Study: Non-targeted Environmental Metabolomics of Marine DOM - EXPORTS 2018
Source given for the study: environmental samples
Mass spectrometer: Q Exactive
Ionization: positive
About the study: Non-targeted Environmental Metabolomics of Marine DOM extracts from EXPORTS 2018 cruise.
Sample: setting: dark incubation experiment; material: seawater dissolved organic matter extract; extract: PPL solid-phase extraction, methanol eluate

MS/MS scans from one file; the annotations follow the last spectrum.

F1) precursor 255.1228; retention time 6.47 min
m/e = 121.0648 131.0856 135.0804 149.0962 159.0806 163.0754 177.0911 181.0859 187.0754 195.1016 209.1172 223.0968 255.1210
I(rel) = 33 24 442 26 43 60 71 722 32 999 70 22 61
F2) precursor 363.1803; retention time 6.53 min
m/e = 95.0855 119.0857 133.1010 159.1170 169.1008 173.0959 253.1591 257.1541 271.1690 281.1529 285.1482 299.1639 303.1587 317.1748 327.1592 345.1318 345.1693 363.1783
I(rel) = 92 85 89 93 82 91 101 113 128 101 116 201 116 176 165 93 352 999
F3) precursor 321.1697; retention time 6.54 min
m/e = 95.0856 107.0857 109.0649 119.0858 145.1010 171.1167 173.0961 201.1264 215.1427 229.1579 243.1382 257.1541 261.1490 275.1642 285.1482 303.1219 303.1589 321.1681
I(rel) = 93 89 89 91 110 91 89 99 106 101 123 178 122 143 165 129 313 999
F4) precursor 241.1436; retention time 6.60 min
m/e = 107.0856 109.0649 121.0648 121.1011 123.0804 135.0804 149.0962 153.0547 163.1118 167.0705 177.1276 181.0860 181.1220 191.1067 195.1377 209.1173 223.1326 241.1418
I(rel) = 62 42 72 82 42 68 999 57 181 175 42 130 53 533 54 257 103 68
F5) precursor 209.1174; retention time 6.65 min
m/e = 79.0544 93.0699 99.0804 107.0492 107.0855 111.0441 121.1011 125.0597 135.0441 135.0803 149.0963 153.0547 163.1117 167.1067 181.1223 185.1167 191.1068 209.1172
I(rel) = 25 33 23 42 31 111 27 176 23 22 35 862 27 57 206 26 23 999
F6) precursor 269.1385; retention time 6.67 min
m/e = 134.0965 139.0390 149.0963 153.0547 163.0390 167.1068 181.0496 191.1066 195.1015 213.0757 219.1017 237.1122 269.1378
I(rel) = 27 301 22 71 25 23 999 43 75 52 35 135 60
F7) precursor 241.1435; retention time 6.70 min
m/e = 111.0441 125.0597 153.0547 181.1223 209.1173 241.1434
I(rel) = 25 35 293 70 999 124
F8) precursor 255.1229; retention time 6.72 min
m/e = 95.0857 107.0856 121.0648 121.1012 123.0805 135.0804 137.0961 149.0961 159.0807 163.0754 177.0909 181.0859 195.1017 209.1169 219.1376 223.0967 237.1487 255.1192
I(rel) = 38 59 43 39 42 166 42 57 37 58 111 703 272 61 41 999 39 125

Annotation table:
F1 (255.1228): Ion C13H19O5+, likely [M+H]+ of C13H18O5; structure open. Estimated probability 0.93.
Annotated peaks: m/z 135.0804 C9H11O+; m/z 159.0806 C11H11O+; m/z 163.0754 C10H11O2+; m/z 177.0911 C11H13O2+; m/z 181.0859 C10H13O3+; m/z 195.1016 C11H15O3+; m/z 209.1172 C12H17O3+; m/z 255.1210 C13H19O5+ precursor
F2 (363.1803): Composition C20H27O6+; not identified further. Estimated probability 1.00.
Annotated peaks: m/z 95.0855 C7H11+; m/z 119.0857 C9H11+; m/z 133.1010 C10H13+; m/z 159.1170 C12H15+; m/z 169.1008 C13H13+; m/z 173.0959 C12H13O+; m/z 253.1591 C18H21O+; m/z 257.1541 C17H21O2+; m/z 271.1690 C18H23O2+; m/z 281.1529 C19H21O2+; m/z 285.1482 C18H21O3+; m/z 299.1639 C19H23O3+; m/z 303.1587 C18H23O4+; m/z 317.1748 C19H25O4+; m/z 327.1592 C20H23O4+; m/z 345.1693 C20H25O5+; m/z 363.1783 C20H27O6+ precursor
F3 (321.1697): Composition C18H25O5+; not identified further. Estimated probability 1.00.
Annotated peaks: m/z 95.0856 C7H11+; m/z 107.0857 C8H11+; m/z 109.0649 C7H9O+; m/z 119.0858 C9H11+; m/z 145.1010 C11H13+; m/z 171.1167 C13H15+; m/z 173.0961 C12H13O+; m/z 215.1427 C15H19O+; m/z 229.1579 C16H21O+; m/z 243.1382 C16H19O2+; m/z 257.1541 C17H21O2+; m/z 261.1490 C16H21O3+; m/z 275.1642 C17H23O3+; m/z 285.1482 C18H21O3+; m/z 303.1589 C18H23O4+; m/z 321.1681 C18H25O5+ precursor
F4 (241.1436): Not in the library, but it fragments like Methyl jasmonate (CCC=CCC1C(=O)CCC1CC(=O)OC) offset by +15.9949 = +O. (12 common, 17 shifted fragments) Formula C13H20O4, [M+H]+. Treat the relationship as a lead only.
Annotated peaks: m/z 107.0856 C8H11+; m/z 109.0649 C7H9O+; m/z 121.0648 C8H9O+; m/z 121.1011 C9H13+; m/z 123.0804 C8H11O+; m/z 135.0804 C9H11O+; m/z 149.0962 C10H13O+; m/z 153.0547 C8H9O3+; m/z 163.1118 C11H15O+; m/z 167.0705 C9H11O3+; m/z 177.1276 C12H17O+; m/z 181.0860 C10H13O3+; m/z 181.1220 C11H17O2+; m/z 191.1067 C12H15O2+; m/z 209.1173 C12H17O3+; m/z 223.1326 C13H19O3+; m/z 241.1418 C13H21O4+ precursor
F5 (209.1174): Composition C12H17O3+; not identified further.
Annotated peaks: m/z 107.0492 C7H7O+; m/z 111.0441 C6H7O2+; m/z 125.0597 C7H9O2+; m/z 149.0963 C10H13O+; m/z 153.0547 C8H9O3+; m/z 167.1067 C10H15O2+; m/z 181.1223 C11H17O2+; m/z 209.1172 C12H17O3+ precursor
F6 (269.1385): Composition C14H21O5+; not identified further.
Annotated peaks: m/z 139.0390 C7H7O3+; m/z 153.0547 C8H9O3+; m/z 181.0496 C9H9O4+; m/z 191.1066 C12H15O2+; m/z 195.1015 C11H15O3+; m/z 213.0757 C10H13O5+; m/z 237.1122 C13H17O4+; m/z 269.1378 C14H21O5+ precursor
F7 (241.1435): Ion C13H21O4+, likely [M+H]+ of C13H20O4; structure open. Estimated probability 0.98.
Annotated peaks: m/z 153.0547 C8H9O3+; m/z 181.1223 C11H17O2+; m/z 209.1173 C12H17O3+; m/z 241.1434 C13H21O4+ precursor
F8 (255.1229): Ion C13H19O5+, likely [M+H]+ of C13H18O5; structure open. Estimated probability 0.87.
Annotated peaks: m/z 107.0856 C8H11+; m/z 121.0648 C8H9O+; m/z 123.0805 C8H11O+; m/z 135.0804 C9H11O+; m/z 137.0961 C9H13O+; m/z 149.0961 C10H13O+; m/z 163.0754 C10H11O2+; m/z 177.0909 C11H13O2+; m/z 181.0859 C10H13O3+; m/z 195.1017 C11H15O3+; m/z 209.1169 C12H17O3+; m/z 223.0967 C12H15O4+
